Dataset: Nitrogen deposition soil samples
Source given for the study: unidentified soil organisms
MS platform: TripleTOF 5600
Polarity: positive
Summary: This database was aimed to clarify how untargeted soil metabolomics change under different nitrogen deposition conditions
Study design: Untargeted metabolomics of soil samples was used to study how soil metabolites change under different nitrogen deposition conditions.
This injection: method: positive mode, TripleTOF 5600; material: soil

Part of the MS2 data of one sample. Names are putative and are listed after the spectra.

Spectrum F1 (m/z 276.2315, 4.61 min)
77.0385 233 C6H5+
79.0538 314 C6H7+
81.0713 318 C6H9+
82.0692 192
83.0521 258
84.9612 244
91.0552 455 C7H7+
93.0700 478 C7H9+
95.0841 190 C7H11+
107.0861 348 C8H11+
109.1012 295 C8H13+
119.0847 309 C9H11+
121.1012 428 C9H13+
135.1179 288 C10H15+
145.0979 192
149.1322 324 C11H17+
161.1267 202
276.2325 999 C18H30NO+ precursor
Spectrum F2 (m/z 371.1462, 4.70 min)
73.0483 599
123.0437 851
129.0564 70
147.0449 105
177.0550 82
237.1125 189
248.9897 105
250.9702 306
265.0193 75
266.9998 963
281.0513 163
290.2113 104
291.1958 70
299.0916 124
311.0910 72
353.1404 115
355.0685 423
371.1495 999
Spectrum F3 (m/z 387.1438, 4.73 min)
93.0352 37
107.0490 98 C7H7O+
135.0435 70 C8H7O2+
137.0592 400 C8H9O2+
161.0573 51
163.0379 208 C9H7O3+
191.0314 44
199.0760 40 C13H11O2+
217.0862 182 C13H13O3+
235.0961 161 C13H15O4+
245.0786 47
263.0884 38
275.1935 50
287.0883 51
297.0709 63
341.1405 62 C20H21O5+ loss of CH2O2
369.1314 263 C21H21O6+ loss of H2O
387.1426 999 C21H23O7+ precursor
Spectrum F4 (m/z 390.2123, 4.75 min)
55.0573 21
73.0468 26
101.0605 78 C5H9O2+
105.0726 32
107.0497 38
111.0444 159 C6H7O2+
113.0618 26
129.0552 70 C6H9O3+
155.0700 272 C8H11O3+
173.0817 510 C8H13O4+
227.1299 56
268.9942 30
355.0637 58
357.0733 47
373.1870 999 C18H29O8+ loss of NH3
Spectrum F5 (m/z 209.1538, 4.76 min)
51.0268 116
55.0540 161 C4H7+
67.0539 378 C5H7+
67.0578 378
69.0676 181
77.0387 716 C6H5+
79.0556 749 C6H7+
81.0708 999 C6H9+
83.0922 149
91.0559 985
93.0696 730 C7H9+
95.0854 424 C7H11+
105.0726 111
107.0833 309
109.1041 227
121.0988 179
127.0056 306
135.0817 126 C9H11O+ loss of C4H10O
Spectrum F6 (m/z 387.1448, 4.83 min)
107.0486 60 C7H7O+
135.0430 43 C8H7O2+
137.0598 438 C8H9O2+
147.0434 42 C9H7O2+
149.0619 36
163.0381 136 C9H7O3+
163.0777 50
189.0888 48
191.0344 40 C10H7O4+
199.0739 42 C13H11O2+
217.0853 176 C13H13O3+
233.0793 88 C13H13O4+
235.0945 101 C13H15O4+
245.0833 64 C14H13O4+
341.1359 39 C20H21O5+ loss of CH2O2
359.1477 33 C20H23O6+ loss of CO
369.1323 185 C21H21O6+ loss of H2O
387.1437 999 C21H23O7+ precursor
Spectrum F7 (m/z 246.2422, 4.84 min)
41.0413 11
42.0366 15
43.0567 21
57.0707 22 C4H9+
70.0662 70
71.0858 8 C5H11+
72.9376 9
84.9601 19
85.1001 14 C6H13+
87.0447 20 C4H7O2+
88.0763 116
91.0528 9
102.0914 47
106.0870 53
113.9648 32
202.2182 24 C12H28NO+ loss of C2H4O
228.2343 124 C14H30NO+ loss of H2O
246.2422 999 C14H32NO2+ precursor
Spectrum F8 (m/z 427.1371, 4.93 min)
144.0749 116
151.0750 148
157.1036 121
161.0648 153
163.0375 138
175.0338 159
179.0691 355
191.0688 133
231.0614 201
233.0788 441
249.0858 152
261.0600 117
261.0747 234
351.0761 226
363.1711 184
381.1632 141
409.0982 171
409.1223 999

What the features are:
F1 (276.2315): Ion formula C18H30NO+; adduct and structure open.
F2 (371.1462): Not annotated.
F3 (387.1438): Likely formula C21H22O7 ([M+H]+, ion C21H23O7+). Likely class: Isoflavonoids.
F4 (390.2123): Likely formula C18H28O8 ([M+NH4]+, ion C18H32NO8+). Likely class: Carboxylic acids and derivatives.
Ranked candidates for C18H28O8 [M+NH4]+: O=C1CCCCC(=O)OCCOC(=O)CCCCC(=O)OCCCCO1 (in silico) 0.11; not listed 0.89
F5 (209.1538): Ion formula C13H21O2+; adduct and structure open. This ion alone may not settle the call.
F6 (387.1448): Likely formula C21H22O7 ([M+H]+, ion C21H23O7+). Likely class: Isoflavonoids.
F7 (246.2422): Ion formula C14H32NO2+; adduct and structure open.
F8 (427.1371): No confident match or formula.
